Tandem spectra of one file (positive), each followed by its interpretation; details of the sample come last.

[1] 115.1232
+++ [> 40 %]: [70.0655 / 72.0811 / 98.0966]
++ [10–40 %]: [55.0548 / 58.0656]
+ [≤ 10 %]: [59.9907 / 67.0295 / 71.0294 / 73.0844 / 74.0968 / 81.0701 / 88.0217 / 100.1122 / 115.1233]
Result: Ion C6H15N2+, likely [M+H]+ of C6H14N2; structure open. Retention 331 s.
Annotated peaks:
m/z 115.1233 C6H15N2+ precursor
m/z 98.0966 C6H12N+ (loss of NH3)
m/z 74.0968 C4H12N+ (loss of C2H3N)
m/z 72.0811 C4H10N+ (loss of C2H5N)
m/z 70.0655 C4H8N+ (loss of C2H7N)
m/z 58.0656 C3H8N+ (loss of C3H7N)
m/z 55.0548 C4H7+ (loss of C2H8N2)
Candidates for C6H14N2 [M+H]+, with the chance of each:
2-(butylideneamino)ethanamine, CCCC=NCCN (0.12)
2,3-dimethylpiperazine, CC1NCCNC1C (0.03)
not listed (0.85)

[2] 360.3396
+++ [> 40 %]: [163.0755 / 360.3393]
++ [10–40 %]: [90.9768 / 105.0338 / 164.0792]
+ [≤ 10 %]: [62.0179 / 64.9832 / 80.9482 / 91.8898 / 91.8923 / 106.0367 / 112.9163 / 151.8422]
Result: Not annotated. Retention 352 s.

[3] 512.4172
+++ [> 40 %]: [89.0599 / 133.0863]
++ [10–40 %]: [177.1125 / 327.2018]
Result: Ion C26H58NO8+, likely [M+NH4]+ of C26H54O8; structure open. Class: Organooxygen compounds. Retention 355 s.
Annotated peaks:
m/z 327.2018 C14H31O8+ (loss of C12H27N)
m/z 177.1125 C8H17O4+
m/z 133.0863 C6H13O3+
m/z 89.0599 C4H9O2+
Candidates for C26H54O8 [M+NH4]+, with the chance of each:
Dodecylheptaglycol, CCCCCCCCCCCCOCCOCCOCCOCCOCCOCCOCCO (0.30)
CCCCCCCCCCC(C)OCCOCCOCCOCCOCCOCCOCCO (in silico) (0.05)
not listed (0.65)

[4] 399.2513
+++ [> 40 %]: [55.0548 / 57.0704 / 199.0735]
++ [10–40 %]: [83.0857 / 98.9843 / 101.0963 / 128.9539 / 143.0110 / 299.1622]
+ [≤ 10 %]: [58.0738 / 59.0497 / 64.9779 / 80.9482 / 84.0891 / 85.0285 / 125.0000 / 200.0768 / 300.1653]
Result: Composition C18H40O7P+; not identified further. Class: Organic phosphoric acids and derivatives. Retention 336 s.
Annotated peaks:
m/z 299.1622 C12H28O6P+ (loss of C6H12O)
m/z 199.0735 C6H16O5P+
m/z 143.0110 C2H8O5P+
m/z 125.0000 C2H6O4P+
m/z 101.0963 C6H13O+
m/z 98.9843 H4O4P+
m/z 85.0285 C4H5O2+
m/z 83.0857 C6H11+
m/z 59.0497 C3H7O+
m/z 57.0704 C4H9+
m/z 55.0548 C4H7+

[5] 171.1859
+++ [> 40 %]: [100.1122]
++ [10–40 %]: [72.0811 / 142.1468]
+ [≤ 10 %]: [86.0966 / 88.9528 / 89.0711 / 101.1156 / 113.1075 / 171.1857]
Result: Ion C10H23N2+, likely [M+H]+ of C10H22N2; structure open. Retention 326 s.
Annotated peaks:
m/z 171.1857 C10H23N2+ precursor
m/z 113.1075 C6H13N2+ (loss of C4H10)
m/z 100.1122 C6H14N+ (loss of C4H9N)
m/z 86.0966 C5H12N+ (loss of C5H11N)
m/z 72.0811 C4H10N+ (loss of C6H13N)
Candidates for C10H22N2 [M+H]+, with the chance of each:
N,N,N',N'-tetraethylethene-1,2-diamine, CCN(C=CN(CC)CC)CC (0.17)
not listed (0.83)

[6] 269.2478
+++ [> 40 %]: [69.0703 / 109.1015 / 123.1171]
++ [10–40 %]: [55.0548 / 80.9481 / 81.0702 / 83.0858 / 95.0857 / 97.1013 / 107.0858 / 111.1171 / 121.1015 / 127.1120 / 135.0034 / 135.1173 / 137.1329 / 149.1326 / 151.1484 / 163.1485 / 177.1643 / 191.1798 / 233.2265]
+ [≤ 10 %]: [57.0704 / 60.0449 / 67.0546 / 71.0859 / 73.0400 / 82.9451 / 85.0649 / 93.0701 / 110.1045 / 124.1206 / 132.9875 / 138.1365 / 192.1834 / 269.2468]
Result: Ion C17H33O2+, likely [M+H]+ of C17H32O2; structure open. Retention 342 s.
Annotated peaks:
m/z 269.2468 C17H33O2+ precursor
m/z 233.2265 C17H29+ (loss of 2 H2O)
m/z 191.1798 C14H23+ (loss of C3H10O2)
m/z 151.1484 C11H19+ (loss of C6H14O2)
m/z 137.1329 C10H17+ (loss of C7H16O2)
m/z 135.1173 C10H15+ (loss of C7H18O2)
m/z 127.1120 C8H15O+ (loss of C9H18O)
m/z 123.1171 C9H15+ (loss of C8H18O2)
m/z 121.1015 C9H13+ (loss of C8H20O2)
m/z 111.1171 C8H15+ (loss of C9H18O2)
m/z 109.1015 C8H13+ (loss of C9H20O2)
m/z 107.0858 C8H11+ (loss of C9H22O2)
m/z 97.1013 C7H13+ (loss of C10H20O2)
m/z 95.0857 C7H11+ (loss of C10H22O2)
m/z 93.0701 C7H9+ (loss of C10H24O2)
m/z 85.0649 C5H9O+ (loss of C12H24O)
m/z 83.0858 C6H11+ (loss of C11H22O2)
m/z 81.0702 C6H9+ (loss of C11H24O2)
m/z 71.0859 C5H11+ (loss of C12H22O2)
m/z 69.0703 C5H9+
m/z 67.0546 C5H7+
m/z 57.0704 C4H9+
m/z 55.0548 C4H7+
Candidates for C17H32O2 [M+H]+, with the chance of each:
CC(O)CC1C(C)(O)CCC2C(C)(C)CCCC21C (0.16)
not listed (0.84)

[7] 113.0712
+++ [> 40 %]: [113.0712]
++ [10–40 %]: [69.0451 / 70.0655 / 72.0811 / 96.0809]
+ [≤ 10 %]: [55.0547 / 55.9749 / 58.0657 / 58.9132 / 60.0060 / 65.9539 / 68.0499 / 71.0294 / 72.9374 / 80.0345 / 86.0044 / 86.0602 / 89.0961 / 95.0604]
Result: Ion C5H9N2O+, likely [M+H]+ of C5H8N2O; structure open. Retention 366 s.
Annotated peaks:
m/z 113.0712 C5H9N2O+ precursor
m/z 95.0604 C5H7N2+ (loss of H2O)
m/z 86.0602 C4H8NO+ (loss of HCN)
m/z 70.0655 C4H8N+ (loss of HNCO)
m/z 69.0451 C3H5N2+ (loss of C2H4O)
m/z 68.0499 C4H6N+ (loss of CH3NO)
m/z 58.0657 C3H8N+ (loss of C2HNO)
m/z 55.0547 C4H7+ (loss of CH2N2O)
Candidates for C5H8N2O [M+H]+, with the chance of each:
morpholine-4-carbonitrile, N#CN1CCOCC1 (0.46)
OCCn1ccnc1 (0.08)
2,3,7,7a-tetrahydroimidazo[5,1-b][1,3]oxazole, C1=NCC2OCCN12 (0.03)
not listed (0.43)

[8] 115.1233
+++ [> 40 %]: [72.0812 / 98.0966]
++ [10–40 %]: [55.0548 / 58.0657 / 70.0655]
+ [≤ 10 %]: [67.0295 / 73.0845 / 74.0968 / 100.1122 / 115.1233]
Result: Ion C6H15N2+, likely [M+H]+ of C6H14N2; structure open. Retention 354 s.
Annotated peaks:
m/z 115.1233 C6H15N2+ precursor
m/z 98.0966 C6H12N+ (loss of NH3)
m/z 74.0968 C4H12N+ (loss of C2H3N)
m/z 72.0812 C4H10N+ (loss of C2H5N)
m/z 70.0655 C4H8N+ (loss of C2H7N)
m/z 58.0657 C3H8N+ (loss of C3H7N)
m/z 55.0548 C4H7+ (loss of C2H8N2)
Candidates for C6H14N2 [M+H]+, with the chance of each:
2-(butylideneamino)ethanamine, CCCC=NCCN (0.12)
2,3-dimethylpiperazine, CC1NCCNC1C (0.03)
not listed (0.85)

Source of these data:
Organism or sample type: Homo sapiens
Mass spectrometer: Q Exactive
Material: serum
Title: U19 T1000 Serum Untargeted Metabolomics
